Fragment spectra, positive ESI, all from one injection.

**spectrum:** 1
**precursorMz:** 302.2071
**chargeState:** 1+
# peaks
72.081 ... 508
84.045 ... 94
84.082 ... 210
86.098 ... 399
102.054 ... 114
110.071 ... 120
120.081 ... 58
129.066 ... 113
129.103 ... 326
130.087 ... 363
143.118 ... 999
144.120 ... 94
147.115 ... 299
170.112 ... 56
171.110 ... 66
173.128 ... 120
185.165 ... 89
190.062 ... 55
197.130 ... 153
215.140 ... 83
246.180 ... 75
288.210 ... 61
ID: Ion C14H28N3O4+, likely [M+H]+ of C14H27N3O4; structure open. Confidence 0.95. RT 160 s.
Ranked candidates for C14H27N3O4 [M+H]+: 0.19 Ala-Val-Leu, CC(C)CC(NC(=O)C(NC(=O)C(C)N)C(C)C)C(=O)O | 0.11 Ala-Val-Ile, CCC(C)C(NC(=O)C(NC(=O)C(C)N)C(C)C)C(=O)O | 0.70 none of these
Annotated peaks: 72.081 C4H10N+ | 84.045 C4H6NO+ | 84.082 C5H10N+ | 86.098 C5H12N+ | 102.054 C4H8NO2+ | 110.071 C5H8N3+ | 129.066 C5H9N2O2+ | 130.087 C6H12NO2+ | 143.118 C7H15N2O+ | 147.115 C11H15+ | 171.110 C8H15N2O2+ | 173.128 C8H17N2O2+ | 185.165 C10H21N2O+ | 215.140 C10H19N2O3+ (loss of C4H9NO) | 246.180 C11H24N3O3+ (loss of C3H4O)

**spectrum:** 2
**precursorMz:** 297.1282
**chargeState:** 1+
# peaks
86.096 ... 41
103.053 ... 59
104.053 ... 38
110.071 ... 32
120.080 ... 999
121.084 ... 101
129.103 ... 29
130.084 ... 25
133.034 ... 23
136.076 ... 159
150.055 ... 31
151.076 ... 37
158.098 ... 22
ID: C14H20N2O3S, [M+H]+: H-Phe-Met-OH or an isomer (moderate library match). CSCCC(NC(=O)C(N)Cc1ccccc1)C(=O)O. RT 162 s.
Annotated peaks: 86.096 C5H12N+ | 103.053 C8H7+ | 104.053 C4H10NS+ | 130.084 C6H12NO2+ | 136.076 C8H10NO+ | 150.055 C8H8NO2+

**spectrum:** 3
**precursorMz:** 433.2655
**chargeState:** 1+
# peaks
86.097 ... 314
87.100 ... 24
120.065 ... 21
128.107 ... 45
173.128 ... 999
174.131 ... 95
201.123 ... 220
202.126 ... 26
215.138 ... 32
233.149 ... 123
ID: Ion C19H37N4O7+, likely [M+H]+ of C19H36N4O7; structure open. Confidence 0.98. RT 180 s.
Ranked candidates for C19H36N4O7 [M+H]+: 0.08 CC(C)CC(NC(=O)C(NC(=O)C(N)C(C)O)C(C)C)C(=O)NC(C(=O)O)C(C)O (in silico) | 0.03 CCC(C)C(NC(=O)C(NC(=O)C(N)C(C)O)C(C)C)C(=O)NC(C(=O)O)C(C)O (in silico) | 0.89 none of these
Annotated peaks: 86.097 C5H12N+ | 128.107 C7H14NO+ | 173.128 C8H17N2O2+ | 201.123 C9H17N2O3+ | 233.149 C10H21N2O4+

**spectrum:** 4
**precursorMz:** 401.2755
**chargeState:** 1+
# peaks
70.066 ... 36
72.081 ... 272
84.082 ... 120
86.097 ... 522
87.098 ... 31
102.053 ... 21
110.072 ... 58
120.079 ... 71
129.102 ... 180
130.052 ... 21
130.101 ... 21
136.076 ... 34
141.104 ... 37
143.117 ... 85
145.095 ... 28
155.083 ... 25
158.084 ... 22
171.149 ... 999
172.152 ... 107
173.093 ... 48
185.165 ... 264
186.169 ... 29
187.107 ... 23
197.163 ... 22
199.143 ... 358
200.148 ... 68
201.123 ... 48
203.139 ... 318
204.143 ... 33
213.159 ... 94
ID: Ion C19H37N4O5+, likely [M+H]+ of C19H36N4O5; structure open. Confidence 0.95. RT 186 s.
Ranked candidates for C19H36N4O5 [M+H]+: 0.13 CCC(C)C(NC(=O)C(NC(=O)C(N)C(C)C)C(C)C)C(=O)NC(C)C(=O)O | 0.06 CCC(C)C(NC(=O)C(C)NC(=O)C(NC(=O)C(N)C(C)C)C(C)C)C(=O)O (in silico) | 0.05 CC(C)CC(NC(=O)C(C)NC(=O)C(NC(=O)C(N)C(C)C)C(C)C)C(=O)O (in silico) | 0.76 none of these
Annotated peaks: 72.081 C4H10N+ | 84.082 C5H10N+ | 86.097 C5H12N+ | 110.072 C5H8N3+ | 143.117 C7H15N2O+ | 171.149 C9H19N2O+ | 173.093 C7H13N2O3+ | 185.165 C10H21N2O+ | 199.143 C10H19N2O2+ | 201.123 C9H17N2O3+ | 203.139 C9H19N2O3+ | 213.159 C11H21N2O2+

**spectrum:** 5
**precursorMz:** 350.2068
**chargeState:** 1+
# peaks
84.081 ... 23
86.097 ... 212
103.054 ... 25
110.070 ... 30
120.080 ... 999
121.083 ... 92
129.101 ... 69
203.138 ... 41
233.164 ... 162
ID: Ion C18H28N3O4+, likely [M+H]+ of C18H27N3O4; structure open. Confidence 0.99. RT 188 s.
Ranked candidates for C18H27N3O4 [M+H]+: 0.14 Phe-Leu-Ala, CC(C)CC(NC(=O)C(N)Cc1ccccc1)C(=O)NC(C)C(=O)O | 0.07 Phe-Ala-Ile, CCC(C)C(NC(=O)C(C)NC(=O)C(N)Cc1ccccc1)C(=O)O | 0.06 Phe-Ile-Ala, CCC(C)C(NC(=O)C(N)Cc1ccccc1)C(=O)NC(C)C(=O)O | 0.73 none of these
Annotated peaks: 86.097 C5H12N+ | 203.138 C9H19N2O3+ | 233.164 C14H21N2O+

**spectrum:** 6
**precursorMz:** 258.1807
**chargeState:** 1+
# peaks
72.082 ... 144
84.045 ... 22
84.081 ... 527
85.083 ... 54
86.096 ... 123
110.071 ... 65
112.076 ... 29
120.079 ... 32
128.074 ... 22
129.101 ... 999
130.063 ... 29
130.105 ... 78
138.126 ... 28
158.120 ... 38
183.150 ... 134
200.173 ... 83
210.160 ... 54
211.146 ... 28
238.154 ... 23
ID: Ion formula C12H24N3O3+; adduct and structure open. Possibly formed in the source. Confidence 0.90. RT 191 s.
Annotated peaks: 72.082 C4H10N+ | 84.081 C5H10N+ | 86.096 C5H12N+ | 110.071 C5H8N3+ | 183.150 C10H19N2O+ (loss of C2H5NO2) | 200.173 C10H22N3O+ (loss of C2H2O2) | 210.160 C11H20N3O+ (loss of CH4O2)

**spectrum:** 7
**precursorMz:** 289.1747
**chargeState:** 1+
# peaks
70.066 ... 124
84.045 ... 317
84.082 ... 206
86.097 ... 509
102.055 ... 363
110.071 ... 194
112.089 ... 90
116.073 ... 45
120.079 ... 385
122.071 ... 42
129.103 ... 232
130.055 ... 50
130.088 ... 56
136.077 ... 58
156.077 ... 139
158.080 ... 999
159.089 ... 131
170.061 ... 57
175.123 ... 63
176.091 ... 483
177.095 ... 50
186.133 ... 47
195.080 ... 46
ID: Ion C13H25N2O5+, likely [M+H]+ of C13H24N2O5; structure open. Class: Carboxylic acids and derivatives. Confidence 0.94. RT 193 s.
Ranked candidates for C13H24N2O5 [M+H]+: 0.13 CCOC(=O)C(CCC(=O)O)NC(=O)C(N)C(C)CC (in silico) | 0.87 none of these
Annotated peaks: 70.066 C4H8N+ | 84.045 C4H6NO+ | 84.082 C5H10N+ | 86.097 C5H12N+ | 102.055 C4H8NO2+ | 158.080 C7H12NO3+ | 175.123 C11H15N2+ | 176.091 C7H14NO4+

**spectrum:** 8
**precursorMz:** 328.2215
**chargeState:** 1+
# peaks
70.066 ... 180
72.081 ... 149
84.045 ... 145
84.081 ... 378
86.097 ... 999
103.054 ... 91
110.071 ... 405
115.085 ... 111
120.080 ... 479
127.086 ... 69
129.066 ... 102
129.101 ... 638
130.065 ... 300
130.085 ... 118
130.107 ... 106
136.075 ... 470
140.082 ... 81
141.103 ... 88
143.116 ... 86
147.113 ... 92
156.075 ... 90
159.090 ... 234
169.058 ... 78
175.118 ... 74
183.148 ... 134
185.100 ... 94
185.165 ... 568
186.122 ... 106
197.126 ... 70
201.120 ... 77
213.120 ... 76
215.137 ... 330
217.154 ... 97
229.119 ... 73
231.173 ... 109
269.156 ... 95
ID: Ion C16H30N3O4+, likely [M+H]+ of C16H29N3O4; structure open. Confidence 0.95. RT 194 s.
Annotated peaks: 70.066 C4H8N+ | 72.081 C4H10N+ | 84.045 C4H6NO+ | 84.081 C5H10N+ | 86.097 C5H12N+ | 103.054 C8H7+ | 110.071 C5H8N3+ | 115.085 C5H11N2O+ | 127.086 C6H11N2O+ | 129.066 C5H9N2O2+ | 130.065 C9H8N+ | 130.085 C6H12NO2+ | 136.075 C8H10NO+ | 140.082 C6H10N3O+ | 141.103 C7H13N2O+ | 143.116 C7H15N2O+ | 147.113 C6H15N2O2+ | 156.075 C6H10N3O2+ | 159.090 C10H11N2+ | 183.148 C10H19N2O+ | 185.165 C10H21N2O+ | 186.122 C8H16N3O2+ | 197.126 C10H17N2O2+ | 201.120 C9H17N2O3+ | 215.137 C10H19N2O3+ | 217.154 C10H21N2O3+ | 229.119 C10H17N2O4+ (loss of C6H13N)

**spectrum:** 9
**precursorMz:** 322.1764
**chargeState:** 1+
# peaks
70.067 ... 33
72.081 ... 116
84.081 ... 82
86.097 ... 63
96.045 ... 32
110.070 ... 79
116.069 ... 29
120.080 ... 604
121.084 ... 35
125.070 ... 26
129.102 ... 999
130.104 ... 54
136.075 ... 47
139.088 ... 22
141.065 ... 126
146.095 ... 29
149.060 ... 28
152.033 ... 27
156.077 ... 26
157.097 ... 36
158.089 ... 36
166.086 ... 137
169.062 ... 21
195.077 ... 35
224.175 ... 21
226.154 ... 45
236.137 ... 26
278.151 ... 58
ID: Ion C16H24N3O4+, likely [M+H]+ of C16H23N3O4; structure open. Confidence 0.97. RT 196 s.
Annotated peaks: 72.081 C4H10N+ | 84.081 C5H10N+ | 86.097 C5H12N+ | 110.070 C5H8N3+ | 136.075 C8H10NO+ | 141.065 C6H9N2O2+ | 166.086 C9H12NO2+ | 226.154 C11H20N3O2+ (loss of C5H4O2) | 278.151 C14H20N3O3+ (loss of C2H4O)

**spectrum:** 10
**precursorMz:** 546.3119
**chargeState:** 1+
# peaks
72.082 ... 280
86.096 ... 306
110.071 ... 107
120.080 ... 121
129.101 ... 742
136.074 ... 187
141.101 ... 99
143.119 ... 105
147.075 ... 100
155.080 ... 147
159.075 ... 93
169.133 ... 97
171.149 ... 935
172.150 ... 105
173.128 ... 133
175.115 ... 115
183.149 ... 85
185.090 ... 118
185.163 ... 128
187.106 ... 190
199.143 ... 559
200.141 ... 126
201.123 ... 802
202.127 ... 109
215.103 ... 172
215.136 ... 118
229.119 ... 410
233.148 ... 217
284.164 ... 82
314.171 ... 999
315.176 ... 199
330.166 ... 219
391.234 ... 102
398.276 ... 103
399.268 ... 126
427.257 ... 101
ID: Ion C24H44N5O9+, likely [M+H]+ of C24H43N5O9; structure open. Class: Carboxylic acids and derivatives. Confidence 0.95. RT 198 s.
Ranked candidates for C24H43N5O9 [M+H]+: 0.08 CCC(C)C(NC(=O)C(CC(=O)O)NC(=O)C(NC(=O)C(N)C(C)C)C(C)C)C(=O)NC(C(=O)O)C(C)O (in silico) | 0.06 CC(C)CC(NC(=O)C(CC(=O)O)NC(=O)C(NC(=O)C(N)C(C)C)C(C)C)C(=O)NC(C(=O)O)C(C)O (in silico) | 0.86 none of these
Annotated peaks: 72.082 C4H10N+ | 86.096 C5H12N+ | 110.071 C5H8N3+ | 141.101 C7H13N2O+ | 155.080 C7H11N2O2+ | 159.075 C6H11N2O3+ | 169.133 C9H17N2O+ | 171.149 C9H19N2O+ | 173.128 C8H17N2O2+ | 183.149 C10H19N2O+ | 185.090 C8H13N2O3+ | 187.106 C8H15N2O3+ | 199.143 C10H19N2O2+ | 201.123 C9H17N2O3+ | 229.119 C10H17N2O4+ | 233.148 C10H21N2O4+ | 284.164 C18H22NO2+ | 314.171 C14H24N3O5+ | 330.166 C14H24N3O6+ | 399.268 C17H39N2O8+

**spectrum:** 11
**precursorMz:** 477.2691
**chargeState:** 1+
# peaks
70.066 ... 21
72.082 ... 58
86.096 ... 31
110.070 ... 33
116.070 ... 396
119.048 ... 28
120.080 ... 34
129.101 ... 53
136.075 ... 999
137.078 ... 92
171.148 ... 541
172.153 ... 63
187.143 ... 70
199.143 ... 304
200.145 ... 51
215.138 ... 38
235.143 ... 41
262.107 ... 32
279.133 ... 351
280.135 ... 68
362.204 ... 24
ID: Ion C24H37N4O6+, likely [M+H]+ of C24H36N4O6; structure open. Confidence 0.99. RT 199 s.
Ranked candidates for C24H36N4O6 [M+H]+: 0.22 CC(C)C(N)C(=O)NC(C(=O)NC(Cc1ccc(O)cc1)C(=O)N1CCCC1C(=O)O)C(C)C (in silico) | 0.78 none of these
Annotated peaks: 72.082 C4H10N+ | 116.070 C5H10NO2+ | 136.075 C8H10NO+ | 171.148 C9H19N2O+ | 187.143 C9H19N2O2+ | 199.143 C10H19N2O2+ | 235.143 C13H19N2O2+ | 279.133 C14H19N2O4+

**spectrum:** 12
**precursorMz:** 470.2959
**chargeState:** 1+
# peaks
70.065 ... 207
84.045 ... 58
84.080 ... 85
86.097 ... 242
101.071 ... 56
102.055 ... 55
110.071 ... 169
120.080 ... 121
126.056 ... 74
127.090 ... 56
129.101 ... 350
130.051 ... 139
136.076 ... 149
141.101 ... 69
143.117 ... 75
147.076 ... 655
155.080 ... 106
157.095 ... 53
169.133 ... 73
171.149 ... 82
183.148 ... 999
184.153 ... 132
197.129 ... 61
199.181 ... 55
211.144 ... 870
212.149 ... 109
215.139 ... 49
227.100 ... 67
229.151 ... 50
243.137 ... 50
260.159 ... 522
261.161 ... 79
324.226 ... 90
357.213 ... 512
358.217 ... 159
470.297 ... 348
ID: Ion C22H40N5O6+, likely [M+H]+ of C22H39N5O6; structure open. Confidence 0.93. RT 200 s.
Annotated peaks: 70.065 C4H8N+ | 84.045 C4H6NO+ | 84.080 C5H10N+ | 86.097 C5H12N+ | 101.071 C4H9N2O+ | 102.055 C4H8NO2+ | 110.071 C5H8N3+ | 126.056 C6H8NO2+ | 130.051 C5H8NO3+ | 136.076 C8H10NO+ | 141.101 C7H13N2O+ | 143.117 C7H15N2O+ | 147.076 C5H11N2O3+ | 155.080 C7H11N2O2+ | 169.133 C9H17N2O+ | 171.149 C9H19N2O+ | 183.148 C10H19N2O+ | 197.129 C10H17N2O2+ | 199.181 C11H23N2O+ | 211.144 C11H19N2O2+ | 215.139 C10H19N2O3+ | 229.151 C11H21N2O3+ | 243.137 C16H19O2+ | 260.159 C11H22N3O4+ | 470.297 C22H40N5O6+ precursor

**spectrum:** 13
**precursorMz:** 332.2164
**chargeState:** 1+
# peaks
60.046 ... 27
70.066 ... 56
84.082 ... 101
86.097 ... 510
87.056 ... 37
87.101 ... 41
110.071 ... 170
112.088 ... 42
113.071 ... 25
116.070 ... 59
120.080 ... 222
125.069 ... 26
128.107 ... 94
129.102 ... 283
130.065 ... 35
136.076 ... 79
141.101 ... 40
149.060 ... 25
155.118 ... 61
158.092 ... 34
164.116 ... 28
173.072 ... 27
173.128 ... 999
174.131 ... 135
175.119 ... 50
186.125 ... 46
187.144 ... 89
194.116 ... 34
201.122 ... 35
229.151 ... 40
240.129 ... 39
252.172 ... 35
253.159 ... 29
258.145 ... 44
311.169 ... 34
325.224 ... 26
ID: Ion C15H30N3O5+, likely [M+H]+ of C15H29N3O5; structure open. Class: Carboxylic acids and derivatives. Confidence 0.93. RT 206 s.
Ranked candidates for C15H29N3O5 [M+H]+: 0.08 Ser-Leu-Leu, CC(C)CC(NC(=O)C(CC(C)C)NC(=O)C(N)CO)C(=O)O | 0.05 Ser-Leu-Ile, CCC(C)C(NC(=O)C(CC(C)C)NC(=O)C(N)CO)C(=O)O | 0.05 Ser-Ile-Ile, CCC(C)C(NC(=O)C(NC(=O)C(N)CO)C(C)CC)C(=O)O | 0.04 Ser-Ile-Leu, CCC(C)C(NC(=O)C(N)CO)C(=O)NC(CC(C)C)C(=O)O | 0.78 none of these
Annotated peaks: 70.066 C4H8N+ | 84.082 C5H10N+ | 86.097 C5H12N+ | 110.071 C5H8N3+ | 116.070 C5H10NO2+ | 128.107 C7H14NO+ | 136.076 C8H10NO+ | 155.118 C8H15N2O+ | 173.128 C8H17N2O2+ | 187.144 C9H19N2O2+ | 258.145 C11H20N3O4+ (loss of C4H10O)

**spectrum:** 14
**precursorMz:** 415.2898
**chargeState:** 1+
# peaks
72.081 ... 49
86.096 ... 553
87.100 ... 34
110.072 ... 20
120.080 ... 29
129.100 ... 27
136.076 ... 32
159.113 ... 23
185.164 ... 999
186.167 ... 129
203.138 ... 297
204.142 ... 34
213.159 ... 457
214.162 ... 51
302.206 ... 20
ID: Ion C20H39N4O5+, likely [M+H]+ of C20H38N4O5; structure open. Class: Polypeptides. Confidence 0.96. RT 208 s.
Annotated peaks: 72.081 C4H10N+ | 86.096 C5H12N+ | 185.164 C10H21N2O+ | 203.138 C9H19N2O3+ | 213.159 C11H21N2O2+

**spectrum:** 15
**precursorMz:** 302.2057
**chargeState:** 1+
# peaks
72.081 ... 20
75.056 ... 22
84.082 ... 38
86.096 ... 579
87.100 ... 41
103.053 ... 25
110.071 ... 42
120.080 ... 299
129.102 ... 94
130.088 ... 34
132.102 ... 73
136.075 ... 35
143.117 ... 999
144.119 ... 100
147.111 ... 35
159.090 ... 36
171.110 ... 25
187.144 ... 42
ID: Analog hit: Gly-Ile | CCC(C)C(NC(=O)CN)C(=O)O | [M+H]+ | delta +113.0841 | +C6H11NO. Likely C14H27N3O4, observed as [M+H]+. Treat the relationship as a lead only. RT 208 s.
Annotated peaks: 72.081 C4H10N+ | 75.056 C2H7N2O+ | 84.082 C5H10N+ | 86.096 C5H12N+ | 103.053 C8H7+ | 110.071 C5H8N3+ | 132.102 C6H14NO2+ | 143.117 C7H15N2O+ | 147.111 C6H15N2O2+ | 187.144 C9H19N2O2+

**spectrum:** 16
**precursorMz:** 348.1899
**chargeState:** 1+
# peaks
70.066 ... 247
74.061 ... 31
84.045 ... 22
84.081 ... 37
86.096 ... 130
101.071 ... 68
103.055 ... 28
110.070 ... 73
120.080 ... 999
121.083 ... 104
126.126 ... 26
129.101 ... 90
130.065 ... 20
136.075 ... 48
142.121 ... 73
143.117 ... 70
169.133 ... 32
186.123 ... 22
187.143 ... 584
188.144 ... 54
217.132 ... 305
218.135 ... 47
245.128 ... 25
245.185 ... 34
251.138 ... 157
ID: Ion C18H26N3O4+, likely [M+H]+ of C18H25N3O4; structure open. Confidence 0.95. RT 211 s.
Annotated peaks: 70.066 C4H8N+ | 86.096 C5H12N+ | 101.071 C4H9N2O+ | 110.070 C5H8N3+ | 136.075 C8H10NO+ | 142.121 C8H16NO+ | 143.117 C7H15N2O+ | 187.143 C9H19N2O2+ | 217.132 C13H17N2O+ | 251.138 C13H19N2O3+ (loss of C5H7NO)

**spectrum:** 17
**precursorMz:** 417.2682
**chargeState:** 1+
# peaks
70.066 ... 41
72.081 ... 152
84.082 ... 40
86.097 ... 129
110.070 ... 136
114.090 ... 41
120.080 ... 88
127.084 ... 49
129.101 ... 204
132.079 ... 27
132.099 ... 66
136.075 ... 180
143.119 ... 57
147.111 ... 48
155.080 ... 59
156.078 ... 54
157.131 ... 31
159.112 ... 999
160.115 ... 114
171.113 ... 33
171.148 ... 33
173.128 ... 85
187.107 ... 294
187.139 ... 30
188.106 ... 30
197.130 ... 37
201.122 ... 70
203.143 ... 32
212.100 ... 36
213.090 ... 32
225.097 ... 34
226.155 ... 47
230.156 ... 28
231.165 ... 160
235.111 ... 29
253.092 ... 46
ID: Ion C19H37N4O6+, likely [M+H]+ of C19H36N4O6; structure open. Confidence 0.92. RT 213 s.
Ranked candidates for C19H36N4O6 [M+H]+: 0.08 CC(C)CC(NC(=O)C(NC(=O)C(NC(=O)C(N)CO)C(C)C)C(C)C)C(=O)O (in silico) | 0.04 CCC(C)C(NC(=O)C(NC(=O)C(NC(=O)C(N)CO)C(C)C)C(C)C)C(=O)O (in silico) | 0.88 none of these
Annotated peaks: 70.066 C4H8N+ | 72.081 C4H10N+ | 86.097 C5H12N+ | 110.070 C5H8N3+ | 114.090 C6H12NO+ | 136.075 C8H10NO+ | 143.119 C7H15N2O+ | 147.111 C6H15N2O2+ | 155.080 C7H11N2O2+ | 159.112 C7H15N2O2+ | 173.128 C8H17N2O2+ | 187.107 C8H15N2O3+ | 201.122 C9H17N2O3+ | 226.155 C11H20N3O2+

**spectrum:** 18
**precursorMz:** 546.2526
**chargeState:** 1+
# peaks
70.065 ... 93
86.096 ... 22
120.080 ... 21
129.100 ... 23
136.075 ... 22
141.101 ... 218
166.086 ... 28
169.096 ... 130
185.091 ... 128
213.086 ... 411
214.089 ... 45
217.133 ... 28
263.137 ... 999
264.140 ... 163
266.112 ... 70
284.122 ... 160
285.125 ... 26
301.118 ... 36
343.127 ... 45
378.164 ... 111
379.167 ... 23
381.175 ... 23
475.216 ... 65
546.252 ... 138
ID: Ion C26H36N5O8+, likely [M+H]+ of C26H35N5O8; structure open. Class: Peptidomimetics. Confidence 0.97. RT 217 s.
Ranked candidates for C26H35N5O8 [M+H]+: 0.23 CC(N)C(=O)N1CCCC1C(=O)NC(CC(=O)O)C(=O)N1CCCC1C(=O)NC(Cc1ccccc1)C(=O)O (in silico) | 0.77 none of these
Annotated peaks: 70.065 C4H8N+ | 141.101 C7H13N2O+ | 169.096 C8H13N2O2+ | 185.091 C8H13N2O3+ | 213.086 C9H13N2O4+ | 266.112 C12H16N3O4+ | 475.216 C23H31N4O7+ (loss of C3H5NO) | 546.252 C26H36N5O8+ precursor

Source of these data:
Source given for the study: food metagenome
Acquired on: maXis
Material: food and beverage
Method: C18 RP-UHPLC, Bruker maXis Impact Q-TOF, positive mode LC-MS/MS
Extract: ethanol
Study: Global Foodomics dataset 3500
Accession: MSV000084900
